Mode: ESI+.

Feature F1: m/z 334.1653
1. 79.0535  86 = C6H7+
2. 91.0548  153 = C7H7+
3. 93.0696  111 = C7H9+
4. 95.0508  107
5. 103.0553  64 = C8H7+
6. 105.0710  137 = C8H9+
7. 107.0497  98 = C7H7O+
8. 111.0463  134
9. 121.0652  999 = C8H9O+
10. 123.0462  73
11. 123.1164  69 = C9H15+
12. 133.0656  147 = C9H9O+
13. 137.0252  80
14. 143.0930  65
15. 145.0460  80
16. 149.0593  66 = C9H9O2+
17. 153.0722  111
18. 159.0691  83
19. 161.0598  75 = C10H9O2+
20. 163.0715  338
21. 170.9846  68
22. 177.0563  73
23. 181.0658  329 = C13H9O+
24. 197.0616  64
25. 198.0679  112 = C13H10O2+•
26. 202.1093  106
27. 209.0604  133
28. 212.0813  97
29. 216.1261  132
30. 226.0574  69
31. 227.0718  87
32. 241.0859  278 = C15H13O3+ (loss of C3H11NO2)
33. 243.0672  77
34. 299.0945  230
35. 300.0943  65
36. 317.1000  65
-> Composition C18H24NO5+; not identified further. Confidence 0.96. tR 2.9 min.

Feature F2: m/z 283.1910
1. 67.0550  190 = C5H7+
2. 79.0540  477 = C6H7+
3. 81.0704  530 = C6H9+
4. 83.0502  126 = C5H7O+
5. 83.0871  156
6. 85.0295  128 = C4H5O2+
7. 91.0548  669 = C7H7+
8. 93.0703  628 = C7H9+
9. 95.0854  999 = C7H11+
10. 97.0645  198 = C6H9O+
11. 103.0551  152 = C8H7+
12. 105.0702  639 = C8H9+
13. 107.0852  619 = C8H11+
14. 109.0648  213 = C7H9O+
15. 109.1017  230 = C8H13+
16. 111.0437  182 = C6H7O2+
17. 117.0697  441 = C9H9+
18. 119.0850  698 = C9H11+
19. 121.1014  452 = C9H13+
20. 129.0686  147
21. 131.0859  668 = C10H11+
22. 133.0627  173
23. 133.1010  594 = C10H13+
24. 135.0816  209 = C9H11O+
25. 135.1154  277
26. 137.0969  147 = C9H13O+
27. 145.1018  519 = C11H13+
28. 147.1181  232 = C11H15+
29. 159.1183  212
30. 161.0975  127
31. 161.1329  502 = C12H17+
32. 163.0489  134
33. 163.1499  303
34. 165.0904  206
35. 187.1488  170 = C14H19+ (loss of C2H8O4)
36. 201.1654  310
-> C16H27O4+; most likely C16H26O4 as [M+H]+. No structure assigned. Confidence 0.90. tR 3.2 min.

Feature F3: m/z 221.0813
1. 91.0548  41 = C7H7+
2. 104.0618  32
3. 105.0435  39
4. 119.0864  65 = C9H11+
5. 121.0644  38
6. 132.0582  150 = C9H8O+•
7. 133.0651  278 = C9H9O+ (loss of C3H4O3)
8. 147.0834  92
9. 160.0531  233 = C10H8O2+•
10. 161.0596  314 = C10H9O2+ (loss of C2H4O2)
11. 162.0642  35
12. 175.0365  37
13. 175.0757  999 = C11H11O2+ (loss of CH2O2)
14. 176.0793  94
15. 177.0560  107 = C10H9O3+ (loss of C2H4O)
16. 178.0619  513
17. 179.0675  122
18. 188.0493  44
19. 203.0713  511 = C12H11O3+ (loss of H2O)
20. 204.0737  43
21. 206.0594  70
-> C12H13O4+; most likely C12H12O4 as [M+H]+. No structure assigned. Confidence 0.93. tR 2.8 min.

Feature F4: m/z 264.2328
1. 79.0557  36
2. 81.0701  58 = C6H9+
3. 88.0770  20
4. 91.0551  40 = C7H7+
5. 93.0714  55
6. 95.0491  23 = C6H7O+
7. 95.0857  81 = C7H11+
8. 105.0701  40 = C8H9+
9. 107.0500  19 = C7H7O+
10. 107.0854  108 = C8H11+
11. 109.0288  52
12. 109.0659  20 = C7H9O+
13. 109.1004  35
14. 111.0456  40
15. 114.0919  23 = C6H12NO+
16. 115.0544  23 = C9H7+
17. 117.0694  33 = C9H9+
18. 119.0511  18
19. 119.0849  60 = C9H11+
20. 121.0651  26 = C8H9O+
21. 121.1019  43 = C9H13+
22. 123.0434  18
23. 123.0797  26
24. 131.0858  26 = C10H11+
25. 133.1017  39 = C10H13+
26. 135.0796  17
27. 135.1183  48
28. 137.0620  17
29. 145.1015  37 = C11H13+
30. 147.1177  19 = C11H15+
31. 151.0737  22
32. 159.0846  27
33. 159.1188  24
34. 161.0626  18
35. 161.1315  34
36. 264.2330  999 = C17H30NO+ precursor
-> Composition C17H30NO+; not identified further. Confidence 0.91. tR 3.5 min.
Ranked candidates for C17H29NO [M+H]+: CC1=CCCC2(C)CCC3C(C12)N(C)COC3(C)C (0.05); Victoxinine, C=C1C2CN(CCO)CC3C2C(C(C)C)CCC13C (0.04); Microgrewiapine A, CCCCC=CC=CC=CC1CCC(O)C(C)N1C (0.03); other (0.88)

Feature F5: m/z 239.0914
1. 79.0538  67 = C6H7+
2. 83.0147  77
3. 91.0554  118 = C7H7+
4. 95.0513  80
5. 99.0449  111 = C5H7O2+
6. 105.0677  54
7. 111.0441  76 = C6H7O2+
8. 123.0441  133
9. 123.0817  223 = C8H11O+
10. 125.0240  682 = C6H5O3+
11. 125.0960  58 = C8H13O+
12. 127.0385  150 = C6H7O3+
13. 133.0774  71
14. 133.0999  62
15. 137.0945  92
16. 139.0390  235 = C7H7O3+
17. 141.0556  590 = C7H9O3+ (loss of C5H6O2)
18. 148.1019  90
19. 149.1068  57
20. 150.0559  66
21. 153.0558  61 = C8H9O3+ (loss of C4H6O2)
22. 167.0347  999 = C8H7O4+ (loss of C4H8O)
23. 168.0398  66
24. 181.0848  67
25. 184.0393  58
26. 186.0392  58
27. 188.0705  133
28. 193.0289  212
29. 193.1333  102
30. 194.1193  63
31. 195.0247  78
32. 197.0821  608 = C10H13O4+ (loss of C2H2O)
33. 198.0852  56
34. 203.0697  58
35. 209.0133  54
36. 220.1060  58
-> C12H15O5+; most likely C12H14O5 as [M+H]+. No structure assigned. Likely class: Pyrans. Confidence 0.92. tR 2.6 min.
Ranked candidates for C12H14O5 [M+H]+: CC(=O)C(C)C(=O)Cc1cc(O)c(C)c(=O)o1 (in silico) (0.17); other (0.83)

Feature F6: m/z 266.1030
1. 109.0679  68
2. 111.0451  45 = C6H7O2+
3. 121.0640  45
4. 123.0794  82
5. 128.0612  46
6. 133.0675  65
7. 137.0597  73 = C8H9O2+
8. 138.0920  68 = C8H12NO+
9. 139.0393  61 = C7H7O3+
10. 150.0988  43
11. 153.0558  61 = C8H9O3+
12. 155.0560  44
13. 157.0678  213
14. 159.0713  57
15. 161.0574  53
16. 162.0902  44
17. 163.0763  191 = C10H11O2+
18. 164.0777  109
19. 165.0581  80
20. 173.0591  53
21. 178.0861  77 = C10H12NO2+ (loss of C3H4O3)
22. 189.0549  68 = C11H9O3+ (loss of C2H7NO2)
23. 201.0553  49 = C12H9O3+ (loss of CH7NO2)
24. 202.0845  68
25. 206.0805  320
26. 209.0757  40
27. 215.0577  95
28. 219.0685  65
29. 219.0904  75
30. 229.0450  71
31. 230.0820  261 = C13H12NO3+ (loss of 2 H2O)
32. 231.0654  708 = C13H11O4+ (loss of H2O + NH3)
33. 232.0714  73
34. 248.0933  999 = C13H14NO4+ (loss of H2O)
35. 249.0946  138
36. 266.1015  152 = C13H16NO5+ precursor
-> Composition C13H16NO5+; not identified further. Confidence 0.99. tR 2.9 min.
Ranked candidates for C13H15NO5 [M+H]+: O=C(O)CC(=O)NCCc1ccc2c(c1)OCCO2 (0.07); nigerloxin, CC=Cc1c(C)c(OC)c(C(=O)O)c(C(N)=O)c1O (0.07); other (0.86)

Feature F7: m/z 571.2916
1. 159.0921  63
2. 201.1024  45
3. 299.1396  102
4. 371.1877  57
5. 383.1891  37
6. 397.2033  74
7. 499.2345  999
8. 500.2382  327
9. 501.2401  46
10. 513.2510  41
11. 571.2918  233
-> Not annotated. tR 3.6 min.

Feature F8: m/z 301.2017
1. 67.0554  133 = C5H7+
2. 79.0549  327 = C6H7+
3. 81.0704  537 = C6H9+
4. 83.0857  149 = C6H11+
5. 91.0551  496 = C7H7+
6. 93.0704  519 = C7H9+
7. 95.0859  986 = C7H11+
8. 97.0643  156 = C6H9O+
9. 97.1008  154 = C7H13+
10. 105.0702  443 = C8H9+
11. 107.0495  173 = C7H7O+
12. 107.0861  628 = C8H11+
13. 109.0289  345 = C6H5O2+
14. 109.1019  999 = C8H13+
15. 111.0447  182 = C6H7O2+
16. 111.0803  186 = C7H11O+
17. 117.0692  178 = C9H9+
18. 119.0858  573 = C9H11+
19. 121.0647  162 = C8H9O+
20. 121.1021  420 = C9H13+
21. 131.0856  342 = C10H11+
22. 133.1011  503 = C10H13+
23. 135.0814  143 = C9H11O+
24. 135.1180  280 = C10H15+
25. 145.1015  291 = C11H13+
26. 147.1174  374 = C11H15+
27. 155.1072  361 = C9H15O2+
28. 157.1025  189 = C12H13+
29. 159.1187  202
30. 161.1325  455 = C12H17+
31. 163.1485  504 = C12H19+
32. 187.1496  124 = C14H19+
33. 197.1547  275 = C12H21O2+
34. 199.1698  506 = C12H23O2+
35. 201.1651  147 = C15H21+
36. 265.1803  320 = C16H25O3+ (loss of 2 H2O)
-> C16H29O5+; most likely C16H28O5 as [M+H]+. No structure assigned. Confidence 0.82. tR 3.5 min.

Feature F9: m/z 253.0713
1. 91.0544  48 = C7H7+
2. 109.0643  34
3. 119.0492  58 = C8H7O+
4. 123.0443  239
5. 137.0601  77 = C8H9O2+
6. 147.0445  112 = C9H7O2+
7. 161.0596  71 = C10H9O2+ (loss of C2H4O4)
8. 165.0551  999 = C9H9O3+ (loss of C3H4O3)
9. 166.0581  86
10. 179.0699  108 = C10H11O3+ (loss of C2H2O3)
11. 193.0501  716 = C10H9O4+ (loss of C2H4O2)
12. 194.0539  71
13. 207.0654  75 = C11H11O4+ (loss of CH2O2)
14. 235.0607  777 = C12H11O5+ (loss of H2O)
15. 236.0639  85
-> Composition C12H13O6+; not identified further. Confidence 1.00. tR 3.2 min.

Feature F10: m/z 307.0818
1. 81.0346  263 = C5H5O+
2. 85.0289  81 = C4H5O2+
3. 107.0521  63
4. 109.0280  88 = C6H5O2+
5. 109.0637  73
6. 117.0683  74
7. 123.0797  145
8. 125.0248  60
9. 127.0406  64
10. 128.0647  72
11. 135.0461  67
12. 135.0768  68
13. 137.0229  999 = C7H5O3+
14. 143.0874  128
15. 147.0429  72
16. 149.0571  57
17. 153.0195  63 = C7H5O4+
18. 153.0547  79 = C8H9O3+
19. 161.0230  71 = C9H5O3+
20. 161.0608  90 = C10H9O2+
21. 163.0799  58
22. 171.0798  91
23. 173.0604  134 = C11H9O2+
24. 175.0765  64 = C11H11O2+
25. 187.0770  86
26. 189.0529  64
27. 191.0756  69
28. 205.0502  59 = C11H9O4+
29. 215.0344  104 = C12H7O4+ (loss of C3H8O3)
30. 217.0430  67
31. 227.0718  62 = C14H11O3+ (loss of CH4O4)
32. 234.0303  75
33. 251.1268  87
34. 288.1948  233
35. 289.2039  104
36. 305.1369  186
-> Composition C15H15O7+; not identified further. Confidence 0.94. tR 2.8 min.

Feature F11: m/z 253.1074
1. 85.0286  137 = C4H5O2+
2. 91.0550  42 = C7H7+
3. 93.0700  59 = C7H9+
4. 97.0657  53 = C6H9O+
5. 102.0397  38
6. 105.0696  58 = C8H9+
7. 111.0811  60 = C7H11O+
8. 115.0536  78 = C9H7+
9. 116.0569  37
10. 121.1018  61 = C9H13+
11. 122.0572  38
12. 125.0610  67 = C7H9O2+
13. 127.0397  147 = C6H7O3+
14. 131.0502  73 = C9H7O+
15. 133.0652  116 = C9H9O+
16. 135.0835  55
17. 136.0751  42
18. 137.0969  60 = C9H13O+
19. 138.0561  43
20. 143.0484  57
21. 145.0625  50
22. 146.0730  43
23. 149.0855  81
24. 151.0799  58
25. 153.0556  676 = C8H9O3+
26. 161.0603  999 = C10H9O2+ (loss of C3H8O3)
27. 162.0643  102
28. 171.0419  39
29. 177.1031  37
30. 189.0549  103 = C11H9O3+ (loss of C2H8O2)
31. 193.0514  43
32. 206.1553  285
33. 222.0280  49
34. 234.1494  46
35. 235.0976  87 = C13H15O4+ (loss of H2O)
36. 251.1258  46
-> C13H17O5+; most likely C13H16O5 as [M+H]+. No structure assigned. Confidence 0.91. tR 2.9 min.
Ranked candidates for C13H16O5 [M+H]+: COC(=O)C1=COC(OC)C2C(C(C)=O)=CCC12 (0.06); COC(=O)C1=COC(OC(C)=O)C2C(C)=CCC12 (0.03); COC(=O)C=CC(C)=COC1OC(=O)C(C)=C1C (0.03); other (0.88)

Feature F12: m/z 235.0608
1. 77.0393  37
2. 79.0559  44
3. 91.0544  74 = C7H7+
4. 95.0494  39
5. 103.0538  90 = C8H7+
6. 105.0705  554 = C8H9+
7. 106.0731  31
8. 107.0508  31
9. 109.0646  80
10. 115.0547  196 = C9H7+
11. 119.0486  32
12. 131.0484  33
13. 133.0650  861 = C9H9O+
14. 134.0676  68
15. 137.0586  79
16. 143.0528  64
17. 144.0574  31
18. 148.0522  102 = C9H8O2+•
19. 149.0596  54 = C9H9O2+ (loss of C3H2O3)
20. 161.0606  999 = C10H9O2+ (loss of C2H2O3)
21. 162.0647  87
22. 174.0323  30
23. 176.0468  152 = C10H8O3+•
24. 177.0512  36
25. 187.0370  58
26. 189.0561  933 = C11H9O3+ (loss of CH2O2)
27. 190.0611  81
28. 205.0514  42
29. 207.0654  52 = C11H11O4+ (loss of CO)
30. 235.0612  153 = C12H11O5+ precursor
-> Composition C12H11O5+; not identified further. Confidence 1.00. May be an in-source fragment of F9. tR 3.1 min.

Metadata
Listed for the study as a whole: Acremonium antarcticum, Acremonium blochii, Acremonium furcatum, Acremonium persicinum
Instrument: impact HD
Preparation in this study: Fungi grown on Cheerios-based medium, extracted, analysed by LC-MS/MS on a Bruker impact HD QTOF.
Medium: Cheerios-based medium
Method: LC-MS/MS, Bruker impact HD
Dataset: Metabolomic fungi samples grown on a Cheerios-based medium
